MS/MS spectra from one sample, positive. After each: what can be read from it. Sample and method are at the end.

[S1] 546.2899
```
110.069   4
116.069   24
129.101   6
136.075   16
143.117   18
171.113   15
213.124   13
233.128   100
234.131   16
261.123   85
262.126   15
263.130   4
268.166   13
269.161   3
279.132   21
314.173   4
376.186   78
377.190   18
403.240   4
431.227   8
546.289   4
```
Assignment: Likely formula C27H39N5O7 ([M+H]+, ion C27H40N5O7+). Class: Polypeptides. tR 4.2 min.
Assigned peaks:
- 546.289 precursor
- 431.227 C22H31N4O5+
- 171.113 C8H15N2O2+
- 143.117 C7H15N2O+
- 136.075 C8H10NO+
- 116.069 C5H10NO2+
Ranked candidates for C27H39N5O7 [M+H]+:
- 9% CC(N)C(=O)NC(C(=O)N1CCCC1C(=O)NC(Cc1ccc(O)cc1)C(=O)N1CCCC1C(=O)O)C(C)C
- 3% CCC(C)C(NC(=O)CN)C(=O)N1CCCC1C(=O)NC(Cc1ccc(O)cc1)C(=O)N1CCCC1C(=O)O (in silico)
- 88% other

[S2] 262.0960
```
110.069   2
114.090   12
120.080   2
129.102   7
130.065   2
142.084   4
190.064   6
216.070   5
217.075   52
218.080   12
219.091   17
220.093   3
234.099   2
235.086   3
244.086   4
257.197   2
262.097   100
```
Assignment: Likely formula C16H11N3O ([M+H]+, ion C16H12N3O+). tR 4.3 min.
Assigned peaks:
- 262.097 precursor
- 244.086 C16H10N3+ loss of H2O
- 235.086 C15H11N2O+ loss of HCN
- 219.091 C15H11N2+ loss of HNCO
- 217.075 C15H9N2+ loss of CH3NO
- 190.064 C14H8N+ loss of C2H4N2O
Ranked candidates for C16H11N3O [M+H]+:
- 10% 10H-indolo[3,2-b]quinoline-11-carboxamide, NC(=O)c1c2ccccc2nc2c1[nH]c1ccccc12
- 90% other

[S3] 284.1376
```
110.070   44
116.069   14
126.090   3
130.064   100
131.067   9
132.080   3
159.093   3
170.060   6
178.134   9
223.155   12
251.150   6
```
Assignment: [M+H]+ of C16H17N3O2. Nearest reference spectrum cyclo(L-Trp-L-Pro), O=C1NC(Cc2c[nH]c3ccccc23)C(=O)N2CCCC12; the fit is partial, so an isomer is as likely. Belongs to Organic acids and derivatives / Carboxylic acids and derivatives. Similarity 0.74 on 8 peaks. tR 4.8 min.
Assigned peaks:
- 170.060 C11H8NO+
- 132.080 C9H10N+
- 130.064 C9H8N+

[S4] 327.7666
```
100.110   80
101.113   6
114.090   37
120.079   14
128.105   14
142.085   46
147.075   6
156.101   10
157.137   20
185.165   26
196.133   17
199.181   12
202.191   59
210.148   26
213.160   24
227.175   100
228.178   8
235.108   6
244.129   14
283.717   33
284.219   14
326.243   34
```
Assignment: Not annotated. tR 5.2 min.

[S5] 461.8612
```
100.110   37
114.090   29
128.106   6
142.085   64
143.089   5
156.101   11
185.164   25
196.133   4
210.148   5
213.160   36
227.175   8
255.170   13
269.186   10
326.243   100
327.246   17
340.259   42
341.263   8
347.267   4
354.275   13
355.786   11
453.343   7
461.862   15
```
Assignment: Unassigned. tR 6.6 min.

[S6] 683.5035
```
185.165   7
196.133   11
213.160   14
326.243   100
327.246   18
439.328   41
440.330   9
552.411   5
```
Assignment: Likely formula C35H66N6O7 ([M+H]+, ion C35H67N6O7+). Class: Carboxylic acids and derivatives. tR 7.1 min.
Assigned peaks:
- 439.328 C23H43N4O4+
- 196.133 C11H18NO2+
- 185.165 C10H21N2O+
Ranked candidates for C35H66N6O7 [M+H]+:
- 19% CNC(C(=O)NC(C(=O)N(C)C(C(=O)N(C)C(C(=O)N(C)C(C(=O)N(C)C(C(=O)O)C(C)C)C(C)C)C(C)C)C(C)C)C(C)C)C(C)C (in silico)
- 81% other

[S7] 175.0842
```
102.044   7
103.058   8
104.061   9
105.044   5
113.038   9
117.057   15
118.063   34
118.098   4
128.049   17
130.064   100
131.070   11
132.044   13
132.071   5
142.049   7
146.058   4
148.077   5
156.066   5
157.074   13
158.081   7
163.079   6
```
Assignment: Likely formula C10H10N2O ([M+H]+, ion C10H11N2O+). tR 7.9 min.
Assigned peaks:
- 157.074 C10H9N2+ loss of H2O
- 132.044 C8H6NO+ loss of C2H5N
- 130.064 C9H8N+ loss of CH3NO
- 128.049 C9H6N+ loss of CH5NO
- 118.063 C8H8N+ loss of C2H3NO
- 113.038 C9H5+ loss of CH6N2O
- 105.044 C6H5N2+ loss of C4H6O
Ranked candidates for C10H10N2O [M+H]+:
- 12% (NE)-N-[2-(1H-indol-3-yl)ethylidene]hydroxylamine, ON=CCc1c[nH]c2ccccc12
- 5% 1,3-dihydro-5-methyl-2h-1,4-benzodiazepen-2-one, CC1=NCC(O)=Nc2ccccc21
- 5% 3,3a,8,8a-Tetrahydropyrrolo[2,3-b]indol-2(1H)-one, O=C1CC2c3ccccc3NC2N1
- 4% indole-3-acetamide, NC(=O)Cc1c[nH]c2ccccc12
- 74% other

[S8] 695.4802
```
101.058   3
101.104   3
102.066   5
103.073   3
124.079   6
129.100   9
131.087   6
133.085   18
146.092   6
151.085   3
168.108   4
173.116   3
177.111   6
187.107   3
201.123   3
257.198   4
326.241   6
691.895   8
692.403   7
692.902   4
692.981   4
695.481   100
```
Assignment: Likely formula C37H64N6O5 ([M+Na]+, ion C37H64N6NaO5+). Class: Carboxylic acids and derivatives. This ion alone may not settle the call. tR 8.0 min.
Assigned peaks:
- 695.481 precursor
- 173.116 C9H17O3+
- 151.085 C8H11N2O+
- 102.066 C3H8N3O+

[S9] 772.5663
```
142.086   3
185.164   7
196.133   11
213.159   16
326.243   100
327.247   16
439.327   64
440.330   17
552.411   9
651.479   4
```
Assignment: Likely formula C42H73N7O6 ([M+H]+, ion C42H74N7O6+). Class: Carboxylic acids and derivatives. tR 8.1 min.
Assigned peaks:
- 196.133 C11H18NO2+
- 185.164 C10H21N2O+
Ranked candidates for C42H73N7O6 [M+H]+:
- 12% Rhabdopeptide O, CNC(C(=O)NC(C(=O)N(C)C(C(=O)N(C)C(C(=O)NC(C(=O)N(C)C(C(=O)NCCc1ccccc1)C(C)C)C(C)C)C(C)C)C(C)C)C(C)C)C(C)C
- 6% CNC(C(=O)NC(C(=O)N(C)C(C(=O)N(C)C(C(=O)N(C)C(C(=O)NC(C(=O)NCCc1ccccc1)C(C)C)C(C)C)C(C)C)C(C)C)C(C)C)C(C)C (in silico)
- 82% other

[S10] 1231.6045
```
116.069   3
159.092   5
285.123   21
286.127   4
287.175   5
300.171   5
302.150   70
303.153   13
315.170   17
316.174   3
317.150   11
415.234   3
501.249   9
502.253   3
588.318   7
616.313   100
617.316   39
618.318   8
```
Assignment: Unknown. tR 8.4 min.

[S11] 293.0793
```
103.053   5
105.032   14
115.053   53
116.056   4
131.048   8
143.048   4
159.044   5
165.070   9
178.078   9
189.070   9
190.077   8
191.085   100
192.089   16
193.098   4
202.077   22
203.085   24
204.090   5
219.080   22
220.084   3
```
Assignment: Likely formula C18H12O4 ([M+H]+, ion C18H13O4+). tR 8.8 min.
Assigned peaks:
- 219.080 C16H11O+ loss of C2H2O3
- 203.085 C16H11+ loss of C2H2O4
- 191.085 C15H11+
- 189.070 C15H9+
- 165.070 C13H9+
- 159.044 C10H7O2+
- 143.048 C10H7O+
- 131.048 C9H7O+
- 115.053 C9H7+
- 105.032 C7H5O+
- 103.053 C8H7+
Ranked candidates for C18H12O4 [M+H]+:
- 17% O=C1OC(=O)C2C1C1OC2(c2ccccc2)c2ccccc21
- 14% Ralfuranone I, O=C(O)C1=C(c2ccccc2)C(=Cc2ccccc2)C(=O)O1
- 4% 3,6-diphenylcyclohexane-1,2,4,5-tetrone, O=C1C(=O)C(c2ccccc2)C(=O)C(=O)C1c1ccccc1
- 65% other

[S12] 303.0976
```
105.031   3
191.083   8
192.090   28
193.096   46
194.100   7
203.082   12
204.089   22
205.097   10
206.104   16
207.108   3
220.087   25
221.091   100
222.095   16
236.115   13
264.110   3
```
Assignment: Composition C18H16NaO3+; not identified further. This ion alone may not settle the call. tR 9.3 min.
Assigned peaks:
- 221.091 C14H14NaO+ loss of C4H2O2

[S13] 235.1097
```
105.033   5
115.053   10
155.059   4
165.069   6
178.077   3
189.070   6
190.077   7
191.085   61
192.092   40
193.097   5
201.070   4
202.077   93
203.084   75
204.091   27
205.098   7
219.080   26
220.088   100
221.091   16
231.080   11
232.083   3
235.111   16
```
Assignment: Composition C17H15O+; not identified further. tR 9.4 min.
Assigned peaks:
- 235.111 precursor
- 219.080 C16H11O+ loss of CH4
- 205.098 C16H13+ loss of CH2O
- 203.084 C16H11+ loss of CH4O
- 201.070 C16H9+ loss of CH6O
- 191.085 C15H11+ loss of C2H4O
- 189.070 C15H9+ loss of C2H6O
- 165.069 C13H9+ loss of C4H6O
- 115.053 C9H7+
- 105.033 C7H5O+

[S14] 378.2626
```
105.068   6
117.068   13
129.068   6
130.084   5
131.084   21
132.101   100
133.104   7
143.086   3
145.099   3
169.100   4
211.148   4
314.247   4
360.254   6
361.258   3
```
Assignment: Likely formula C22H35NO4 ([M+H]+, ion C22H36NO4+). Class: Carboxylic acids and derivatives. tR 9.5 min.
Assigned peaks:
- 360.254 C22H34NO3+ loss of H2O
- 314.247 C21H32NO+ loss of CH2O2 + H2O
- 132.101 C6H14NO2+
- 131.084 C10H11+
- 130.084 C6H12NO2+
- 129.068 C10H9+
- 117.068 C9H9+
- 105.068 C8H9+

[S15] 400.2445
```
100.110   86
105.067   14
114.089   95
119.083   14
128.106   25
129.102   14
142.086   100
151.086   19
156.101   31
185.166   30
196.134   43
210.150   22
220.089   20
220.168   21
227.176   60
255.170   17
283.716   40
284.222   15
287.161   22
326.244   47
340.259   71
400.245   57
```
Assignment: Likely formula C22H35NO4 ([M+Na]+, ion C22H35NNaO4+). Class: Carboxylic acids and derivatives. This ion alone may not settle the call. tR 9.5 min.
Assigned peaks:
- 400.245 precursor
- 284.222 C16H30NO3+
- 156.101 C8H14NO2+
- 142.086 C7H12NO2+
- 128.106 C7H14NO+
- 114.089 C6H12NO+
- 100.110 C6H14N+

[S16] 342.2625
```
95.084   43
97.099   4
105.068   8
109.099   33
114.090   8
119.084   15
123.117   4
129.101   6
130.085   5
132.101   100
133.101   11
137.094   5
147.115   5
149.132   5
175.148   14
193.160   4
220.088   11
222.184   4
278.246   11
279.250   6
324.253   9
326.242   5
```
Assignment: Ion formula probably C19H36NO4+. tR 9.6 min.
Assigned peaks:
- 324.253 C19H34NO3+ loss of H2O
- 278.246 C18H32NO+ loss of CH2O2 + H2O
- 222.184 C14H24NO+
- 175.148 C13H19+
- 149.132 C11H17+
- 147.115 C11H15+
- 137.094 C9H13O+
- 133.101 C10H13+
- 132.101 C6H14NO2+
- 130.085 C6H12NO2+
- 123.117 C9H15+
- 119.084 C9H11+
- 114.090 C6H12NO+
- 109.099 C8H13+
- 105.068 C8H9+
- 97.099 C7H13+
- 95.084 C7H11+

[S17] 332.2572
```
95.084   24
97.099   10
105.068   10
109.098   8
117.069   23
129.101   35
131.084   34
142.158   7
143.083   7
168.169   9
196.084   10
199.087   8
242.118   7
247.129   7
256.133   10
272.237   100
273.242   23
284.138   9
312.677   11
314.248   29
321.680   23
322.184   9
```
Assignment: Composition C21H34NO2+; not identified further. tR 10.0 min.
Assigned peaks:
- 314.248 C21H32NO+ loss of H2O
- 272.237 C19H30N+ loss of C2H4O2
- 143.083 C11H11+
- 142.158 C9H20N+
- 131.084 C10H11+
- 117.069 C9H9+
- 105.068 C8H9+
- 97.099 C7H13+
- 95.084 C7H11+

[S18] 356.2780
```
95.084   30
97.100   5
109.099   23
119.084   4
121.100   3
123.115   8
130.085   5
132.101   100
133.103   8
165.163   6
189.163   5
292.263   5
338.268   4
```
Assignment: Likely formula C20H37NO4 ([M+H]+, ion C20H38NO4+). Class: Carboxylic acids and derivatives. tR 10.0 min.
Assigned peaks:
- 292.263 C19H34NO+ loss of CH2O2 + H2O
- 189.163 C14H21+
- 165.163 C12H21+
- 132.101 C6H14NO2+
- 130.085 C6H12NO2+
- 123.115 C9H15+
- 109.099 C8H13+
- 97.100 C7H13+
- 95.084 C7H11+

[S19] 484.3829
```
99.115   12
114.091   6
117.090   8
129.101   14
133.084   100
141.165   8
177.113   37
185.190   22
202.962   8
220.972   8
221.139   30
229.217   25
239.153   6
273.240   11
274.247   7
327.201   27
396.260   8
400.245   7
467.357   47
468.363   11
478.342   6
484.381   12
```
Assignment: Composition C24H54NO8+; not identified further. Class: Organooxygen compounds. tR 10.3 min.
Assigned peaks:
- 484.381 precursor
- 467.357 C24H51O8+ loss of NH3
- 327.201 C14H31O8+
- 229.217 C14H29O2+
- 185.190 C12H25O+
- 133.084 C6H13O3+
- 117.090 C6H13O2+
- 99.115 C7H15+

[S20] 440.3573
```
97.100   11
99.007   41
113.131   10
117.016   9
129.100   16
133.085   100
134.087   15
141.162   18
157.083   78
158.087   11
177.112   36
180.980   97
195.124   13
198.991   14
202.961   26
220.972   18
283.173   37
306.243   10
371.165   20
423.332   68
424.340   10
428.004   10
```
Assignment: Likely formula C22H46O7 ([M+NH4]+, ion C22H50NO7+). Class: Organooxygen compounds. tR 10.3 min.
Assigned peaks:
- 423.332 C22H47O7+ loss of NH3
- 283.173 C12H27O7+
- 177.112 C8H17O4+
- 157.083 C8H13O3+
- 141.162 C10H21+
- 133.085 C6H13O3+
- 117.016 C4H5O4+
- 113.131 C8H17+
- 99.007 C4H3O3+
- 97.100 C7H13+
Ranked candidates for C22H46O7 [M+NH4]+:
- 26% CCCCCCCCCCOCCOCCOCCOCCOCCOCCO
- 3% CC(C)CCCCCCCOCCOCCOCCOCCOCCOCCO
- 71% other

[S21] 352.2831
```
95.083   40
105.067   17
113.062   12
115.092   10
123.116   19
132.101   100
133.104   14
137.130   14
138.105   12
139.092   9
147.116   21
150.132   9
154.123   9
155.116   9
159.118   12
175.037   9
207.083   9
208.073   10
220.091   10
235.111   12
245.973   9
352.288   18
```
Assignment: Composition C21H38NO3+; not identified further. tR 10.5 min.
Assigned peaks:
- 147.116 C11H15+
- 137.130 C10H17+
- 132.101 C6H14NO2+
- 123.116 C9H15+
- 95.083 C7H11+

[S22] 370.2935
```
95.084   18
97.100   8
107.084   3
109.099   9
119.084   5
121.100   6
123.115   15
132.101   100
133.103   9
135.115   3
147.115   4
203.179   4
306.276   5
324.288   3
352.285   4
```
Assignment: Ion formula probably C21H40NO4+. Class: Carboxylic acids and derivatives. tR 10.5 min.
Assigned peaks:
- 306.276 C20H36NO+ loss of CH2O2 + H2O
- 203.179 C15H23+
- 147.115 C11H15+
- 132.101 C6H14NO2+
- 123.115 C9H15+
- 121.100 C9H13+
- 119.084 C9H11+
- 109.099 C8H13+
- 97.100 C7H13+
- 95.084 C7H11+

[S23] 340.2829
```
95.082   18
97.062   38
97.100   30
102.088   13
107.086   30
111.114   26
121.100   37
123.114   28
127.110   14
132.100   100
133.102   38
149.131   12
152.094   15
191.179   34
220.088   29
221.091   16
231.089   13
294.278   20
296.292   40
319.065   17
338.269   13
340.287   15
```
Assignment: Composition C20H38NO3+; not identified further. tR 10.7 min.
Assigned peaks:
- 296.292 C19H38NO+ loss of CO2
- 294.278 C19H36NO+ loss of CH2O2
- 191.179 C14H23+
- 149.131 C11H17+
- 132.100 C6H14NO2+
- 127.110 C8H15O+
- 123.114 C9H15+
- 121.100 C9H13+
- 111.114 C8H15+
- 107.086 C8H11+
- 97.100 C7H13+
- 97.062 C6H9O+

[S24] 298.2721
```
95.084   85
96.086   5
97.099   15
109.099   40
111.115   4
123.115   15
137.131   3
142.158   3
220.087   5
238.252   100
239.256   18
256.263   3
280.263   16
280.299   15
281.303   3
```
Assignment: Likely formula C18H35NO2 ([M+H]+, ion C18H36NO2+). tR 10.8 min.
Assigned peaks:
- 280.263 C18H34NO+ loss of H2O
- 238.252 C16H32N+ loss of C2H4O2
- 123.115 C9H15+
- 109.099 C8H13+
- 97.099 C7H13+
- 95.084 C7H11+
Ranked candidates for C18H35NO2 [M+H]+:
- 12% CC(=O)NCCCCCCCC=CCCCCCCCO (in silico)
- 3% C=CCCCCCCCCCCCC(O)C(C)NC(C)=O (in silico)
- 85% other

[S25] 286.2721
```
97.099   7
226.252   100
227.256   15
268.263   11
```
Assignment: Likely formula C17H35NO2 ([M+H]+, ion C17H36NO2+). tR 10.9 min.
Assigned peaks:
- 268.263 C17H34NO+ loss of H2O
- 226.252 C15H32N+ loss of C2H4O2
- 97.099 C7H13+

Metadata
Sample origin: Xenorhabdus
Mass spectrometer: impact
Preparation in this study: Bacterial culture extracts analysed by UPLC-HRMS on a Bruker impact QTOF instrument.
Title: Xenorhabdus Photorhabdus GoetheUni
